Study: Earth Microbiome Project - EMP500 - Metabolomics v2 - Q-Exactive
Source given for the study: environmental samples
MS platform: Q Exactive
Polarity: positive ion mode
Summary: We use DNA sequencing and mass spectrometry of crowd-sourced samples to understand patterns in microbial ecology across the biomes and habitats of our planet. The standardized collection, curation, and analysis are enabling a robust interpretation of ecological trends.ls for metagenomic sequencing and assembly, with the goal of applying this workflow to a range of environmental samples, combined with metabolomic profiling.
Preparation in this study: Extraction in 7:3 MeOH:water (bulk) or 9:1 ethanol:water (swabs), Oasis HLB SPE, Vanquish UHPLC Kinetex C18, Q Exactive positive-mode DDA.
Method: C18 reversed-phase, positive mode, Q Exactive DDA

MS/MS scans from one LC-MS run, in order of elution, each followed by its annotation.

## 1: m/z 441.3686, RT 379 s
69.0701:3 70.0655:36[C4H8N+] 98.9837:4 115.0867:100[C5H11N2O+] 116.0709:8[C5H10NO2+] 128.9320:4 136.1302:4 184.0093:3 187.0369:14 277.2132:11[C13H29N2O4+] 298.2122:4 347.9473:4 350.7572:4 405.3495:9 423.3601:6
-> Ion C25H49N2O4+, likely [M+H]+ of C25H48N2O4; structure open. Class: Carboxylic acids and derivatives.

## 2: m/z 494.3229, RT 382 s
55.0548:5[C4H7+] 57.0341:6[C3H5O+] 57.0704:5[C4H9+] 58.0656:16 67.0547:5[C5H7+] 69.0702:9[C5H9+] 71.0859:4[C5H11+] 81.0701:9[C6H9+] 83.0857:10[C6H11+] 93.0699:3[C7H9+] 95.0856:12[C7H11+] 97.1013:10[C7H13+] 104.1071:9 109.1013:5[C8H13+] 111.1164:3[C8H15+] 121.1010:6[C9H13+] 155.0101:5[C3H8O5P+] 156.0422:7[C3H11NO4P+] 265.2529:3[C18H33O+] 339.2895:100[C21H39O3+] 340.2939:5 407.2767:14
-> Level 3: related to LPE 18:1, with +CH2 (+14.0157 Da). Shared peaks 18, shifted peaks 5. That gives C24H48NO7P ([M+H]+). The scaffold is a hypothesis.

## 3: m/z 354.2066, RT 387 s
67.0546:6[C5H7+] 81.0701:5[C6H9+] 95.0856:4 109.1012:11[C8H13+] 121.1007:4[C9H13+] 188.0709:4 200.0706:100[C12H10NO2+] 214.0862:15[C13H12NO2+] 228.1017:17[C14H14NO2+] 240.1010:8 242.1177:7[C15H16NO2+] 270.1483:6[C17H20NO2+ loss of C5H8O] 280.1328:9[C18H18NO2+ loss of C4H10O] 298.1440:4 336.1962:24[C22H26NO2+ loss of H2O] 354.2067:71[C22H28NO3+ precursor]
-> The ion is C22H28NO3+.

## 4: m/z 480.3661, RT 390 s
377.3027:29[C22H42NaO3+] 393.2977:100[C22H42NaO4+ loss of C4H9NO] 480.3663:30[C26H51NNaO5+ precursor]
-> The ion is C26H51NNaO5+. Another ion of the same compound would help confirm this.

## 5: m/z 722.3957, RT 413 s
55.9393:6 56.0574:6 69.0339:25[C4H5O+] 83.0493:100[C5H7O+] 101.0598:24[C5H9O2+] 136.9102:6 169.0860:14[C9H13O3+] 183.1017:10[C10H15O3+] 207.0730:6 533.8183:7
-> Ion C34H60NO15+, likely [M+NH4]+ of C34H56O15; structure open. Class: Carboxylic acids and derivatives.

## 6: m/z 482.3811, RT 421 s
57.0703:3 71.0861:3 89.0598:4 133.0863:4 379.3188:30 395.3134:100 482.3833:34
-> Not annotated.

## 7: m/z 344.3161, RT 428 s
57.0704:5[C4H9+] 74.0603:73[C3H8NO+] 92.0707:100[C3H10NO2+] 106.0863:6[C4H12NO2+] 326.3050:60[C20H40NO2+ loss of H2O] 344.3150:13[C20H42NO3+ precursor]
-> Ion C20H42NO3+, likely [M+H]+ of C20H41NO3; structure open.

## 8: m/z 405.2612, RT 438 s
64.9778:13 86.0904:6 141.0158:43[C4H6NaO4+] 253.0392:7 287.2346:15[C18H32NaO+] 405.2594:100[C22H38NaO5+ precursor]
-> The ion is C22H38NaO5+.

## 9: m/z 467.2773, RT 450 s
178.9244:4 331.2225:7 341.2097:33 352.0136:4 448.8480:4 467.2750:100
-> No confident match or formula.

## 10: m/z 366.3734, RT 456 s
69.0702:3 97.1010:3 157.1015:6 158.1048:4 159.1164:5 268.2999:100[C18H38N+ loss of C6H10O] 366.3729:19[C24H48NO+ precursor]
-> Ion C24H48NO+, likely [M+H]+ of C24H47NO; structure open.

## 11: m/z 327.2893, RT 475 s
55.0549:8[C4H7+] 57.0341:15[C3H5O+] 57.0704:56[C4H9+] 67.0547:8[C5H7+] 69.0702:14[C5H9+] 71.0859:37[C5H11+] 81.0702:26[C6H9+] 83.0858:24[C6H11+] 85.1013:17[C6H13+] 85.1115:4 95.0857:31[C7H11+] 97.1015:19[C7H13+] 109.1012:26[C8H13+] 111.1170:7[C8H15+] 121.1013:6[C9H13+] 123.1172:8[C9H15+] 327.2896:100[C20H39O3+ precursor]
-> Lipid MG 17:0 (C20H40O4, [M+H-H2O]+); chains and positions are not fixed.

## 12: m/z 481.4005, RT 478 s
55.0548:6[C4H7+] 83.0857:36[C6H11+] 86.0965:100[C5H12N+] 92.0328:5 100.1120:42[C6H14N+] 118.1228:10[C6H16NO+] 171.1380:21[C10H19O2+] 188.1645:80[C10H22NO2+] 266.2487:9[C17H32NO+] 450.9946:6
-> Tentative composition C28H53N2O4+. Class: Carboxylic acids and derivatives.

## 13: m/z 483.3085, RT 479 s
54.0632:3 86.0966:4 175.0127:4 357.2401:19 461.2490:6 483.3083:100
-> No annotation.

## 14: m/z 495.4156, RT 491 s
55.0547:7[C4H7+] 57.0703:3 83.0857:33[C6H11+] 86.0965:100[C5H12N+] 100.1121:49[C6H14N+] 118.1226:26[C6H16NO+] 128.1069:4 185.1535:15[C11H21O2+] 202.1800:74[C11H24NO2+] 266.2477:7[C17H32NO+] 294.2422:4 393.3474:7[C24H45N2O2+]
-> Tentative composition C29H55N2O4+. Another ion of the same compound would help confirm this.

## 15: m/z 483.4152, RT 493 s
57.0704:8[C4H9+] 62.9622:7 83.0858:31[C6H11+] 86.0965:100[C5H12N+] 100.1121:28[C6H14N+] 108.0489:6 118.1228:23[C6H16NO+] 155.9587:5 185.1526:10 202.1798:74[C11H24NO2+] 254.2473:7[C16H32NO+] 322.6879:7 327.1522:6 381.3449:10
-> Ion C28H55N2O4+, likely [M+H]+ of C28H54N2O4; structure open.

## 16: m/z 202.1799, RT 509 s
55.0548:34[C4H7+] 57.0704:45[C4H9+] 83.0857:100[C6H11+] 85.0650:21[C5H9O+] 100.1121:60[C6H14N+] 118.1226:34[C6H16NO+ loss of C5H8O] 185.1534:10[C11H21O2+ loss of NH3] 202.1803:10[C11H24NO2+ precursor]
-> Ion C11H24NO2+, likely [M+H]+ of C11H23NO2; structure open.

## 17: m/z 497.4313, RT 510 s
55.0548:6[C4H7+] 57.0704:4 83.0858:33[C6H11+] 86.0966:100[C5H12N+] 100.1122:49[C6H14N+] 118.1227:26[C6H16NO+] 128.1071:3 185.1537:18[C11H21O2+] 202.1802:82[C11H24NO2+] 268.2633:5[C17H34NO+] 296.2582:3 395.3636:8[C24H47N2O2+]
-> The ion is C29H57N2O4+. Class: Carboxylic acids and derivatives.

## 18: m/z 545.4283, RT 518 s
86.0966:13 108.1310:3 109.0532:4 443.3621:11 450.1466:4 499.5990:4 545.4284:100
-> Unassigned.

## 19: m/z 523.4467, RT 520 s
55.0549:7[C4H7+] 57.0705:5[C4H9+] 83.0858:42[C6H11+] 86.0966:98[C5H12N+] 100.1122:58[C6H14N+] 118.1227:30[C6H16NO+] 128.1071:4 185.1540:17[C11H21O2+] 202.1801:100[C11H24NO2+] 219.9278:3 294.2801:7[C19H36NO+] 322.2754:3 421.3777:10
-> Tentative composition C31H59N2O4+. Class: Carboxylic acids and derivatives.

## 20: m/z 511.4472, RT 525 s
83.0857:39[C6H11+] 86.0966:100[C5H12N+] 100.1122:60[C6H14N+] 118.1226:34[C6H16NO+] 185.1536:15[C11H21O2+] 202.1801:77[C11H24NO2+] 216.1964:16[C12H26NO2+] 409.3765:10
-> Ion C30H59N2O4+, likely [M+H]+ of C30H58N2O4; structure open. Class: Carboxylic acids and derivatives.

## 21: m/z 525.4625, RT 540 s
55.0548:10[C4H7+] 62.0904:5 83.0857:37[C6H11+] 85.0649:8[C5H9O+] 86.0966:100[C5H12N+] 92.0296:5 100.1121:57[C6H14N+] 118.1225:27[C6H16NO+] 119.1381:5 132.0997:5 168.0639:6 185.1535:26[C11H21O2+] 202.1803:83[C11H24NO2+] 296.2953:6[C19H38NO+] 423.3941:12[C26H51N2O2+] 499.2053:5
-> Ion C31H61N2O4+, likely [M+H]+ of C31H60N2O4; structure open.
